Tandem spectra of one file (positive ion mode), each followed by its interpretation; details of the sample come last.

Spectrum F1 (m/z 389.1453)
strong (>30%): 389.1444 [precursor] 268.1289 [C12H18N3O4+] 250.1182 [C12H16N3O3+]
medium (5-30%): 143.1177 [C7H15N2O+] 129.1020 [C6H13N2O+] 86.0965 [C5H12N+] 72.0809 [C4H10N+]
weak (<5%): 371.1345 [C18H19N4O5+ loss of H2O] 353.1240 219.1337 201.1228 173.1279 171.1130 142.8347 122.0230 84.0807 [C5H10N+] 70.0652
ID: Tentative composition C18H21N4O6+. Estimated probability 0.62. Eluted at 94 s.

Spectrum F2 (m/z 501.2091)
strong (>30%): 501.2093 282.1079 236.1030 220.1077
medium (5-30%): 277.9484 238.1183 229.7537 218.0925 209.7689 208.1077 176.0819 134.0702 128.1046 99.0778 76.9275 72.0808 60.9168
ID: No confident match or formula. Eluted at 104 s.

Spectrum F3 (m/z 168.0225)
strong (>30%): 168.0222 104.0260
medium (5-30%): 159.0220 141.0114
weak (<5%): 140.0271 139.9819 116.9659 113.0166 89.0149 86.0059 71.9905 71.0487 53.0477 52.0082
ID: No annotation. Eluted at 108 s.

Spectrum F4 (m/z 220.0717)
strong (>30%): 220.0715 [precursor] 178.0609 [C8H8N3O2+ loss of C2H2O]
medium (5-30%): 202.0607 [C10H8N3O2+ loss of H2O] 162.0660 [C8H8N3O+ loss of C2H2O2] 160.0503 [C8H6N3O+ loss of C2H4O2]
weak (<5%): 206.0557 [C9H8N3O3+ loss of CH2] 191.0687 188.0455 174.0661 [C9H8N3O+ loss of CH2O2] 172.0504 [C9H6N3O+ loss of CH4O2] 163.0499 159.0425 149.0583 144.0555 132.0555 131.0476 78.0341
ID: Ion C10H10N3O3+, likely [M+H]+ of C10H9N3O3; structure open. Estimated probability 0.87. Eluted at 121 s.

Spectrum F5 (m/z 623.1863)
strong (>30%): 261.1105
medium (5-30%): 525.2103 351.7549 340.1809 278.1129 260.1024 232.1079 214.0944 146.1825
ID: Unknown. Eluted at 121 s.

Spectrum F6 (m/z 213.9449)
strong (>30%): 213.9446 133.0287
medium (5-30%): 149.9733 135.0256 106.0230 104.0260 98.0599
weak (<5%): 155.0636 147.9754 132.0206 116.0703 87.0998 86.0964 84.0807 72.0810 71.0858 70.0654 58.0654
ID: Unknown. Eluted at 127 s.

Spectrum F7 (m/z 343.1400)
strong (>30%): 343.1400 [precursor] 325.1293 [C17H17N4O3+ loss of H2O]
medium (5-30%): 295.1188 [C16H15N4O2+ loss of CH4O2] 149.0711 [C8H9N2O+] 129.1020 [C6H13N2O+] 86.0964 [C5H12N+] 84.0807 [C5H10N+] 72.0809 [C4H10N+] 70.0653 [C4H8N+]
weak (<5%): 311.1421 307.1215 278.1165 222.0903 213.0255 199.1792 175.1196 150.0744 144.9706 130.0870 127.0319 120.0803 116.0704 115.0859 110.0710 100.9099 88.0390 84.0444 [C4H6NO+] 74.0601 60.0447 56.0502
ID: C17H19N4O4+ fits the precursor and fragments; [M+H]+ of C17H18N4O4. Structure not assigned. Eluted at 128 s.

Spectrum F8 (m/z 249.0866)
strong (>30%): 249.0866 [precursor] 205.0968 [C11H13N2O2+ loss of CO2] 187.0863 [C11H11N2O+ loss of CH2O3]
medium (5-30%): 176.0704 [C10H10NO2+ loss of C2H3NO2]
weak (<5%): 170.0595 169.0753 159.0914 [C10H11N2+ loss of C2H2O4] 158.0597 120.0806 110.0712 108.0442 105.0700 88.0391 86.0963 84.0808 80.0496 72.0810 70.0652
ID: Composition C12H13N2O4+; not identified further. Estimated probability 0.99. Eluted at 138 s.

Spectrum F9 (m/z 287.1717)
strong (>30%): 287.1709 [precursor] 70.0653 [C4H8N+]
medium (5-30%): 228.1232 [C11H18NO4+ loss of CH5N3] 184.1330 [C10H18NO2+] 175.1185 [C6H15N4O2+] 158.0922 [C6H12N3O2+] 129.1021 116.0704 [C5H10NO2+] 112.0867 [C5H10N3+] 86.0964 85.0648 [C5H9O+] 84.0807 [C5H10N+] 72.0809 [C4H10N+] 57.0703 [C4H9+]
weak (<5%): 278.1134 269.1035 252.1342 243.1802 242.1482 227.1385 [C11H19N2O3+ loss of CH4N2O] 224.1392 [C11H18N3O2+ loss of CH5NO2] 200.1277 [C10H18NO3+ loss of C2H5N3O] 187.1441 182.1177 [C10H16NO2+] 157.1217 130.0974 [C5H12N3O+] 128.0702 120.0808 115.0862 [C5H11N2O+] 114.1022 [C5H12N3+] 113.0707 [C5H9N2O+] 110.0713 102.0912 [C5H12NO+] 95.0601 [C5H7N2+] 84.0445 60.0560
ID: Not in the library, but it fragments like Arg-C5:0 (CCCCC(=O)NC(CCCN=C(N)N)C(=O)O) offset by +27.9949 = +CO. That gives C12H22N4O4 ([M+H]+). Treat the relationship as a lead only. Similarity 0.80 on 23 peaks. Eluted at 139 s.

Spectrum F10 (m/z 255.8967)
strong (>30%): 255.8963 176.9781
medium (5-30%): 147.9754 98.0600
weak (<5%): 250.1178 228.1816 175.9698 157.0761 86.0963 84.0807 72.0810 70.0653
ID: No confident match or formula. Eluted at 141 s.

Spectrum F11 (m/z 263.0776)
strong (>30%): 263.0772 [precursor] 221.0667 [C9H9N4O3+ loss of C2H2O] 217.0718 [C10H9N4O2+ loss of CH2O2]
medium (5-30%): 203.0559 [C9H7N4O2+ loss of C2H4O2] 175.0612 [C8H7N4O+ loss of C3H4O3] 157.0507 [C8H5N4+] 120.0806 [C8H10N+] 116.0704 70.0653
weak (<5%): 249.0619 245.0666 [C11H9N4O3+ loss of H2O] 153.0416 104.0528 86.0963 72.0809 56.0499
ID: Ion C11H11N4O4+, likely [M+H]+ of C11H10N4O4; structure open. Estimated probability 0.98. Eluted at 147 s.

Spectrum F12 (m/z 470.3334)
strong (>30%): 244.1654 [C11H22N3O3+] 129.1020 [C6H13N2O+] 86.0964 [C5H12N+] 84.0808 [C5H10N+] 70.0654 [C4H8N+]
medium (5-30%): 470.3326 [precursor] 226.1554 [C11H20N3O2+] 199.1797 [C11H23N2O+] 147.1127 [C6H15N2O2+] 130.0861 [C6H12NO2+] 127.0323 120.0806 [C8H10N+] 116.0704 [C5H10NO2+] 110.0711 [C5H8N3+] 102.0550 [C4H8NO2+] 101.1073 [C5H13N2+] 84.0442 [C4H6NO+] 74.0601 [C3H8NO+] 72.0810 [C4H10N+] 60.0447 [C2H6NO+]
weak (<5%): 376.2698 229.1541 [C11H21N2O3+] 202.0649 176.0815 173.1290 125.0925 121.0843 101.0707 71.0687 69.0701 56.0500 55.0548
ID: Ion C23H44N5O5+, likely [M+H]+ of C23H43N5O5; structure open. Class: Polypeptides. Estimated probability 0.98. Eluted at 156 s.

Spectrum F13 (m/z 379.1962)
strong (>30%): 173.1282 [C8H17N2O2+] 129.1022 [C6H13N2O+] 120.0805 [C8H10N+] 86.0965 [C5H12N+] 84.0808 [C5H10N+] 72.0810 [C4H10N+] 70.0654 [C4H8N+]
medium (5-30%): 264.0882 [C16H12N2O2+•] 250.1176 [C12H16N3O3+] 227.1136 [C9H15N4O3+] 223.1073 [C11H15N2O3+] 214.1180 [C9H16N3O3+] 201.1227 [C9H17N2O3+] 177.1020 [C10H13N2O+] 166.0860 [C9H12NO2+] 157.0969 [C7H13N2O2+] 152.0564 137.0456 [C5H5N4O+] 127.0320 116.0706 [C5H10NO2+] 113.0714 [C5H9N2O+] 110.0712 [C5H8N3+] 84.0445 [C4H6NO+] 74.0602 [C3H8NO+] 60.0446 [C2H6NO+] 56.0499 [C3H6N+]
weak (<5%): 145.9299 142.8331 115.0868 [C5H11N2O+] 89.0288 88.0395 [C3H6NO2+] 87.0996 57.9462 55.0547 [C4H7+]
ID: Ion C18H27N4O5+, likely [M+H]+ of C18H26N4O5; structure open. Class: Polypeptides. Estimated probability 0.95. Eluted at 158 s.
Ranked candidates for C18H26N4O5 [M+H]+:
CC(C)C(NC(=O)CN)C(=O)NCC(=O)NC(Cc1ccccc1)C(=O)O (in silico), p=0.21
other, p=0.79

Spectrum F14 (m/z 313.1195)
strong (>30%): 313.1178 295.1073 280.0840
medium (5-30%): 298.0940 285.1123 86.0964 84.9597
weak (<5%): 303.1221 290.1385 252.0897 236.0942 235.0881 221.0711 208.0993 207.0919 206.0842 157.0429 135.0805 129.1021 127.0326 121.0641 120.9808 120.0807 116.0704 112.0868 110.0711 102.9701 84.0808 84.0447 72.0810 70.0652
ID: Not annotated. Eluted at 159 s.

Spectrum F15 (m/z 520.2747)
strong (>30%): 203.1023 [C8H15N2O4+] 120.0806 [C8H10N+] 70.0654 [C4H8N+]
medium (5-30%): 350.1709 [C17H24N3O5+] 217.1335 [C13H17N2O+] 184.0730 [C9H12O4+•] 171.1126 [C8H15N2O2+] 143.1177 [C7H15N2O+] 86.0965 [C5H12N+] 72.0810 [C4H10N+]
weak (<5%): 332.1612 318.1803 273.1595 245.1644 245.1283 [C14H17N2O2+] 185.0918 129.1021 116.0704 110.0710 104.1068 84.0808 84.0443
ID: Ion C25H38N5O7+, likely [M+H]+ of C25H37N5O7; structure open. Class: Polypeptides. Estimated probability 1.00. Eluted at 160 s.
Ranked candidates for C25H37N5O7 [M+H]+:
CC(N)C(=O)NC(C(=O)NC(Cc1ccccc1)C(=O)N1CCCC1C(=O)NC(CO)C(=O)O)C(C)C (in silico), p=0.14
other, p=0.86

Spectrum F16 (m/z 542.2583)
strong (>30%): 542.2583 [precursor] 86.0965 [C5H12N+] 84.0808 [C5H10N+] 72.0810 [C4H10N+] 70.0654 [C4H8N+]
medium (5-30%): 480.2580 [C24H35N5NaO4+ loss of CH2O3] 455.2265 [C22H32N4NaO5+ loss of C3H5NO2] 437.2167 358.1757 [C19H24N3O4+] 340.1635 [C17H23N3NaO3+] 312.1673 219.0485 [C7H8N4NaO3+] 211.1059 202.0645 [C15H8N+] 185.0928 183.1488 [C10H19N2O+] 173.0918 [C7H13N2O3+] 171.1135 143.1179 [C7H15N2O+] 130.0513 129.1020 [C6H13N2O+] 127.0324 120.0806 [C8H10N+] 110.0710 [C5H8N3+] 103.0422 101.9604 101.0712 [C4H9N2O+] 100.9670 85.0835 84.0445 [C4H6NO+] 74.0600 [C3H8NO+]
ID: Ion C25H37N5NaO7+, likely [M+Na]+ of C25H37N5O7; structure open. Class: Polypeptides. This ion alone may not settle the call. Estimated probability 0.93. Eluted at 161 s.

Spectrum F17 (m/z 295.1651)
strong (>30%): 295.1650 [precursor] 249.1595 [C14H21N2O2+ loss of CH2O2]
medium (5-30%): 137.0455 129.1017 [C6H13N2O+] 120.0807 [C8H10N+] 86.0965 [C5H12N+] 84.9597 84.0808 [C5H10N+] 72.0809 [C4H10N+] 70.0654 [C4H8N+]
weak (<5%): 285.1115 246.1813 224.0797 [C10H12N2O4+•] 220.1329 [C13H18NO2+ loss of C2H5NO2] 217.1327 [C13H17N2O+ loss of C2H6O3] 192.1373 187.1083 178.0739 145.0642 130.1047 127.0322 120.0443 [C7H6NO+] 116.0708 [C5H10NO2+] 110.0713 109.0281 [C6H5O2+] 102.9700 91.0539 88.0757 87.0997 84.0444 81.0335 [C5H5O+] 72.0443 69.0701 [C5H9+] 60.0447 56.0496 55.0547
ID: Ion C15H23N2O4+, likely [M+H]+ of C15H22N2O4; structure open. Estimated probability 0.76. Eluted at 161 s.

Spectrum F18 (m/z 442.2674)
strong (>30%): 214.1187 [C9H16N3O3+] 86.0964 [C5H12N+] 72.0810 [C4H10N+] 70.0654 [C4H8N+]
medium (5-30%): 327.2018 [C15H27N4O4+] 299.2070 [C14H27N4O3+] 239.1505 [C11H19N4O2+] 229.1543 [C11H21N2O3+] 186.1242 [C8H16N3O2+] 169.0967 [C8H13N2O2+] 129.1019 [C6H13N2O+] 127.0324 120.0806 [C8H10N+] 116.0704 [C5H10NO2+] 110.0711 [C5H8N3+] 102.0549 [C4H8NO2+] 84.0808 [C5H10N+] 84.0443 [C4H6NO+]
weak (<5%): 256.1755 200.1388 183.1491 173.1280 155.0814 [C7H11N2O2+] 136.0758 130.0862 [C6H12NO2+] 130.0498 115.0861 115.0503 112.0870 110.0600 88.0394 [C3H6NO2+] 74.0603 69.0701 60.0448 56.0499 55.0546 [C4H7+]
ID: Ion C20H36N5O6+, likely [M+H]+ of C20H35N5O6; structure open. Estimated probability 0.97. Eluted at 164 s.

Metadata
Source given for the study: environmental samples
Mass spectrometer: Q Exactive
Method: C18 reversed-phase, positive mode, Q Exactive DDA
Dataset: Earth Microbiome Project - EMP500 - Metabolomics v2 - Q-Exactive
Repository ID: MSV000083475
